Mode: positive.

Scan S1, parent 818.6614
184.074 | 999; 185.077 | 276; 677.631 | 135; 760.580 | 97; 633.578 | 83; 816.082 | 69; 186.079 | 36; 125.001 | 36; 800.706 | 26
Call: phosphatidylcholine; PC 38:0; C46H92NO8P; [M+H]+. Retention time: 8.7 min.

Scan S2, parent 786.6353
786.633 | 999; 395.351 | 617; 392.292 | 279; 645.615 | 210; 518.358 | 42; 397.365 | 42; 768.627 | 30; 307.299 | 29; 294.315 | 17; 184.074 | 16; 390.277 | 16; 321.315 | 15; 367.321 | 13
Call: Fragments: 518.358 C27H53NO6P+, 395.351 C25H47O3+, 392.292 C20H43NO4P+. C45H89NO7P+; most likely C45H88NO7P as [M+H]+. No structure assigned. Retention time: 8.8 min.

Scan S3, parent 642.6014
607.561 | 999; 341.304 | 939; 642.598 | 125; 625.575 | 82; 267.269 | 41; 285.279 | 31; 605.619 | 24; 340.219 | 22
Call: Fragments: 625.575 C39H77O5+, 341.304 C21H41O3+, 267.269 C18H35O+. [M+NH4]+ of DG 18:0_18:0, C39H76O5 (rule-based lipid annotation). Branching and the place of the chain on the backbone are not determined. Retention time: 8.8 min.

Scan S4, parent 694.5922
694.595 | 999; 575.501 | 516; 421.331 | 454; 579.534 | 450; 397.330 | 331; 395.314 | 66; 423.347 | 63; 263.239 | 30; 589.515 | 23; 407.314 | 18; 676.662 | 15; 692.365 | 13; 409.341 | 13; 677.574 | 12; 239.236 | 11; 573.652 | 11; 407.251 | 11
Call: C42H80NO6+; most likely C42H76O6 as [M+NH4]+. No structure assigned. Retention time: 8.8 min.

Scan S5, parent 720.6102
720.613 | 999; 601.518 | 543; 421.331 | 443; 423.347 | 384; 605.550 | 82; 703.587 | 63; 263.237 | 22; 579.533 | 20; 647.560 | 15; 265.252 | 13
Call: C44H82NO6+; most likely C44H78O6 as [M+NH4]+. No structure assigned. Retention time: 8.9 min.

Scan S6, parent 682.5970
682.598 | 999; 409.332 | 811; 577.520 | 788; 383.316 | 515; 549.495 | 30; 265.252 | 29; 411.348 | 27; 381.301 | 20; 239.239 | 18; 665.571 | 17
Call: Main product ions: 577.520 C37H69O4+, 409.332 C25H45O4+, 383.316 C23H43O4+. C41H80NO6+; most likely C41H76O6 as [M+NH4]+. No structure assigned. Likely class: Glycerolipids. Retention time: 8.9 min.

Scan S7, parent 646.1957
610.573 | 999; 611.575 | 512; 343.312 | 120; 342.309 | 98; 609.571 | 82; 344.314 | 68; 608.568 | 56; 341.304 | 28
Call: Unassigned. Retention time: 9.0 min.

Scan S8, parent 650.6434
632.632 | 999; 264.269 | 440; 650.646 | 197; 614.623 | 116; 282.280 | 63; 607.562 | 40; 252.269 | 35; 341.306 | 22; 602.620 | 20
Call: Fragment formulas: 632.632 C42H82NO2+, 614.623 C42H80NO+, 264.269 C18H34N+. Level 3: Cer 18:1;O2/24:0 | C42H83NO3 | [M+H]+. Retention time: 9.0 min.

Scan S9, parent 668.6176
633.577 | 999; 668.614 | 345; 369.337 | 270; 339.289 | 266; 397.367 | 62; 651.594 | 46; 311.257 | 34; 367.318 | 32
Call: Fragment formulas: 651.594 C41H79O5+, 397.367 C25H49O3+, 369.337 C23H45O3+, 339.289 C21H39O3+. [M+NH4]+ of DG 18:1_20:0, C41H78O5 (rule-based lipid annotation). Retention time: 9.0 min.

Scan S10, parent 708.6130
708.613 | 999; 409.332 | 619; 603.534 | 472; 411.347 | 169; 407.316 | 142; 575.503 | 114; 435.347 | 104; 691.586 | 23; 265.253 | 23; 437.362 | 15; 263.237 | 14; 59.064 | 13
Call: Assigned ions: 603.534 C39H71O4+, 575.503 C37H67O4+, 435.347 C27H47O4+, 411.347 C25H47O4+, 409.332 C25H45O4+, 407.316 C25H43O4+. triacylglycerol; TG 40:2; C43H78O6; [M+NH4]+. Retention time: 9.0 min.

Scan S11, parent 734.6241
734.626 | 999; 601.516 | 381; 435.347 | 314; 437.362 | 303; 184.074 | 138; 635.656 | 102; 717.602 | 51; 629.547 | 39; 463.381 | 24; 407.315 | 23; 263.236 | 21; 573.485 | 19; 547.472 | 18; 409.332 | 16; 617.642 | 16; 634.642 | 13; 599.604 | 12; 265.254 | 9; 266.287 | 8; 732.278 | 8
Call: Main product ions: 601.516 C39H69O4+, 435.347 C27H47O4+. [M+NH4]+ of TG 42:3, C45H80O6 (rule-based lipid annotation). Retention time: 9.1 min.

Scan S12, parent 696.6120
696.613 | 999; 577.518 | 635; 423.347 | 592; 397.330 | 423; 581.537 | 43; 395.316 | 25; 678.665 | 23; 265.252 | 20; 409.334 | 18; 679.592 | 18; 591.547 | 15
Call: C42H82NO6+; most likely C42H78O6 as [M+NH4]+. No structure assigned. Likely class: Glycerolipids. Retention time: 9.1 min.

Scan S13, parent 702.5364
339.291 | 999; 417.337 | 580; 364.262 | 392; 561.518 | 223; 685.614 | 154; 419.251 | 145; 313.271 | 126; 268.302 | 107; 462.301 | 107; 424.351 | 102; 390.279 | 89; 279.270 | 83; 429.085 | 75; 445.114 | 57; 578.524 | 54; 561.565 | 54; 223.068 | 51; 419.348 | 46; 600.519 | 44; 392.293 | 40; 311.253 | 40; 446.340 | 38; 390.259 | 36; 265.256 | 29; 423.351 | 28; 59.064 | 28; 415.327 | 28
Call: C39H77NO7P+; most likely C39H76NO7P as [M+H]+. No structure assigned. Likely class: Glycerophospholipids. Retention time: 9.2 min.

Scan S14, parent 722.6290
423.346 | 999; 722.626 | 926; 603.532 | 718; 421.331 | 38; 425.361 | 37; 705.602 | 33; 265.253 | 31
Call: Main product ions: 603.532 C39H71O4+, 423.346 C26H47O4+. C44H84NO6+; most likely C44H80O6 as [M+NH4]+. No structure assigned. Retention time: 9.2 min.

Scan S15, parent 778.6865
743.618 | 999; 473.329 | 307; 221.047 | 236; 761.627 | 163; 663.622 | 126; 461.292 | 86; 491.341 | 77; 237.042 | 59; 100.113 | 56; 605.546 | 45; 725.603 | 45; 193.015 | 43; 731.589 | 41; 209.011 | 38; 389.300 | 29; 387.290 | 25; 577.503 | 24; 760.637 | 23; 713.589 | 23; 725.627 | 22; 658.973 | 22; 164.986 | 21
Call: Unassigned. Retention time: 9.2 min.

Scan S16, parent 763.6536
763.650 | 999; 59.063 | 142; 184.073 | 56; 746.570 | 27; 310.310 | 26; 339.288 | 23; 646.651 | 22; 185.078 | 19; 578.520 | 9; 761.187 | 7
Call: No annotation. Retention time: 9.2 min.

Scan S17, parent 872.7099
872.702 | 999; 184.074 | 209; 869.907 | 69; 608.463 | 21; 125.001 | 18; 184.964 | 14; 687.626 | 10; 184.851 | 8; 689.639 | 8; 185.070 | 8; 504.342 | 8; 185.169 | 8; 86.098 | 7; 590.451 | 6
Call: Fragments: 687.626 C45H83O4+, 608.463 C32H67NO7P+, 184.074 C5H15NO4P+, 125.001 C2H6O4P+. phosphatidylcholine; PC 42:1; C50H98NO8P; [M+H]+. Retention time: 9.2 min.

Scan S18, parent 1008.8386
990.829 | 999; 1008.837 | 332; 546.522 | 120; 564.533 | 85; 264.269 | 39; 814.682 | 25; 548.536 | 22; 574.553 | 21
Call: Fragments: 990.829 C60H112NO9+, 564.533 C36H70NO3+. C60H114NO10+; most likely C60H113NO10 as [M+H]+. No structure assigned. Retention time: 9.3 min.
Structure candidates for C60H113NO10 [M+H]+, most likely first: CCCCCCC=CCCCCCCCCCC(=O)OC1C(OCC(NC(=O)C(O)CCCCCCCCCCCCCCCC)C(O)C=CCCCCCCCCCCCCC)OC(CO)C(O)C1O 50%; none of these 50%

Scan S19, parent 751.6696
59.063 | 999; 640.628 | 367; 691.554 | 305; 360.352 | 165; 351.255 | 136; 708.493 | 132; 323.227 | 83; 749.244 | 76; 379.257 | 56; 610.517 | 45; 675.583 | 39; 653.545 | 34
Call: No annotation. Retention time: 9.3 min.

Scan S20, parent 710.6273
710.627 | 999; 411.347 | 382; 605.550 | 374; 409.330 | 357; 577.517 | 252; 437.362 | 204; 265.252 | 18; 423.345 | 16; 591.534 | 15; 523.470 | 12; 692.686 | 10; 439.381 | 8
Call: triacylglycerol; TG 40:1; C43H80O6; [M+NH4]+. Retention time: 9.3 min.

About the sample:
Species: Mus musculus
Study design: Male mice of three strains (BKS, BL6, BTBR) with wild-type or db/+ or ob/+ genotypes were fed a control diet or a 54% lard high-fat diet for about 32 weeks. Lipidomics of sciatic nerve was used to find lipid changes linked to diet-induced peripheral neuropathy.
Sample: time: 36 weeks of age; method: QTOF positive mode; material: sciatic nerve; treatment: high-fat diet (54% kcal lard); genotype: wild type; strain: BTBR
Dataset: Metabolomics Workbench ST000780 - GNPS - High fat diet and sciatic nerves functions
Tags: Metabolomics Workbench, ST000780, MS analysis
